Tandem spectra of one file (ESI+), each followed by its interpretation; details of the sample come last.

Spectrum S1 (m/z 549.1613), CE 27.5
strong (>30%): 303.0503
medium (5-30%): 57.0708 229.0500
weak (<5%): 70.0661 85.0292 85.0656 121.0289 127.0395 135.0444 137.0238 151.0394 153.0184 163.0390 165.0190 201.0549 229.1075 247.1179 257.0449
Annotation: Fragments: 303.0503 C15H11O7+, 57.0708 C4H9+. C26H29O13+; most likely C26H28O13 as [M+H]+. No structure assigned. Estimated probability 0.97.

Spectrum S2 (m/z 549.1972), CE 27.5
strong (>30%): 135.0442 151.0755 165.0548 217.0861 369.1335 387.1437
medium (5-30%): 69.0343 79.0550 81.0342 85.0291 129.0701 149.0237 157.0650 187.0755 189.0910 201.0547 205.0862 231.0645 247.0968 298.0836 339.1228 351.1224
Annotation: Fragments: 369.1335 C21H21O6+, 165.0548 C9H9O3+, 135.0442 C8H7O2+. The ion is C27H33O12+. Class: Lignan glycosides. Estimated probability 1.00.

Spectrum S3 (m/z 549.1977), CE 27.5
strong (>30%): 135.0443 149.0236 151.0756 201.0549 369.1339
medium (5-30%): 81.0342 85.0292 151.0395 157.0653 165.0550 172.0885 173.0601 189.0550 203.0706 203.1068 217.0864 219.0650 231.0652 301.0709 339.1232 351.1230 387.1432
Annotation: Assigned ions: 201.0549 C12H9O3+, 151.0756 C9H11O2+, 149.0236 C8H5O3+, 135.0443 C8H7O2+. The ion is C27H33O12+. Estimated probability 0.90.

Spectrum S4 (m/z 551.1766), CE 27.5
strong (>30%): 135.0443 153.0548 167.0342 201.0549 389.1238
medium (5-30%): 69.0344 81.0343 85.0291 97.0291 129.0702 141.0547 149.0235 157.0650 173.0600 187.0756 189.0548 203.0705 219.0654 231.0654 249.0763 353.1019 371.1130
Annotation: Peaks explained: 201.0549 C12H9O3+, 167.0342 C8H7O4+, 153.0548 C8H9O3+. The ion is C26H31O13+. Estimated probability 1.00.

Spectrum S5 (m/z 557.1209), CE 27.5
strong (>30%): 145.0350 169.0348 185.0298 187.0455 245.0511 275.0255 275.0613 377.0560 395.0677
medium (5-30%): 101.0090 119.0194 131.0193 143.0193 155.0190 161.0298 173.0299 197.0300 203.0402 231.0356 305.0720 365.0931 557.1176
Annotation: No confident match or formula.

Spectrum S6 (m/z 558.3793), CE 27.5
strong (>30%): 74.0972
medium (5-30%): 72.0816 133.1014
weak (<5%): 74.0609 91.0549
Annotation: Not annotated.

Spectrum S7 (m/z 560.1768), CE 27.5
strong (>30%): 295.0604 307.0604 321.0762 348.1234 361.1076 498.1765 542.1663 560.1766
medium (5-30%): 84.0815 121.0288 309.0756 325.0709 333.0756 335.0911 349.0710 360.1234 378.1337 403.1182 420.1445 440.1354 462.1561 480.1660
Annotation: Fragment formulas: 542.1663 C27H28NO11+, 498.1765 C26H28NO9+. Tentative composition C27H30NO12+. Estimated probability 0.82.

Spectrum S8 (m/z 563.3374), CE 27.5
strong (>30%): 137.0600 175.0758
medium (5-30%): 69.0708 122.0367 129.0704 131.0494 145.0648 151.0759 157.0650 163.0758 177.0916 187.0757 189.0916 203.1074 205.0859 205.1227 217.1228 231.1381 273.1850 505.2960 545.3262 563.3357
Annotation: Peaks explained: 175.0758 C11H11O2+, 137.0600 C8H9O2+. The ion is C35H47O6+. Estimated probability 0.92.

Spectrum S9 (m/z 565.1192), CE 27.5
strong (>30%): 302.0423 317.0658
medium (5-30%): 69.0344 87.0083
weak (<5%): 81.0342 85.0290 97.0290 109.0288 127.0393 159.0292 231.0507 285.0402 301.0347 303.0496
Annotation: Fragment formulas: 317.0658 C16H13O7+, 69.0344 C4H5O+. Isorhamnetin 3-(6''-malonylglucoside), COc1cc(-c2oc3cc(O)cc(O)c3c(=O)c2OC2OC(COC(=O)CC(=O)O)C(O)C(O)C2O)ccc1O or a close isomer (C25H24O15, [M+H]+). Class: Flavonoids. Estimated probability 0.90.
Candidates for C25H24O15 [M+H]+, with the chance of each: Isorhamnetin 3-(6''-malonylglucoside), COc1cc(-c2oc3cc(O)cc(O)c3c(=O)c2OC2OC(COC(=O)CC(=O)O)C(O)C(O)C2O)ccc1O (48%) | other (52%)

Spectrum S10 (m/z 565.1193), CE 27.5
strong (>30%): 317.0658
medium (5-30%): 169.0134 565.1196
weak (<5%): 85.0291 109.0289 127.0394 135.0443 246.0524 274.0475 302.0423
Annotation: Peaks explained: 317.0658 C16H13O7+, 169.0134 C7H5O5+. Isorhamnetin 3-(6''-malonylglucoside), COc1cc(-c2oc3cc(O)cc(O)c3c(=O)c2OC2OC(COC(=O)CC(=O)O)C(O)C(O)C2O)ccc1O or a close isomer (C25H24O15, [M+H]+). Class: Flavonoids. Estimated probability 0.90.
Candidates for C25H24O15 [M+H]+, with the chance of each: Isorhamnetin 3-(6''-malonylglucoside), COc1cc(-c2oc3cc(O)cc(O)c3c(=O)c2OC2OC(COC(=O)CC(=O)O)C(O)C(O)C2O)ccc1O (48%) | other (52%)

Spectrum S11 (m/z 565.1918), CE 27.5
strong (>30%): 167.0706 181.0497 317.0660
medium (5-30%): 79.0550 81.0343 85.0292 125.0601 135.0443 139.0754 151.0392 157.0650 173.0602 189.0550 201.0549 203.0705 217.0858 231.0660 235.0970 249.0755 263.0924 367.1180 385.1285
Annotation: Peaks explained: 385.1285 C21H21O7+, 317.0660 C16H13O7+, 189.0550 C11H9O3+, 181.0497 C9H9O4+, 167.0706 C9H11O3+, 135.0443 C8H7O2+. The ion is C27H33O13+. Class: Lignan glycosides. Estimated probability 1.00.

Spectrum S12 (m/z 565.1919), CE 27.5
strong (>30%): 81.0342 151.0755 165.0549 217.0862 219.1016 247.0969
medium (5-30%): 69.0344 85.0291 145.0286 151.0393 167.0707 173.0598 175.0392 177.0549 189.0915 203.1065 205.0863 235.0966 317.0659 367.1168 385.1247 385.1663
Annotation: Main product ions: 217.0862 C13H13O3+, 165.0549 C9H9O3+, 81.0342 C5H5O+. The ion is C27H33O13+. Estimated probability 1.00.

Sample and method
Organism listed for the study: Zanthoxylum armatum
MS platform: Q Exactive
Dataset: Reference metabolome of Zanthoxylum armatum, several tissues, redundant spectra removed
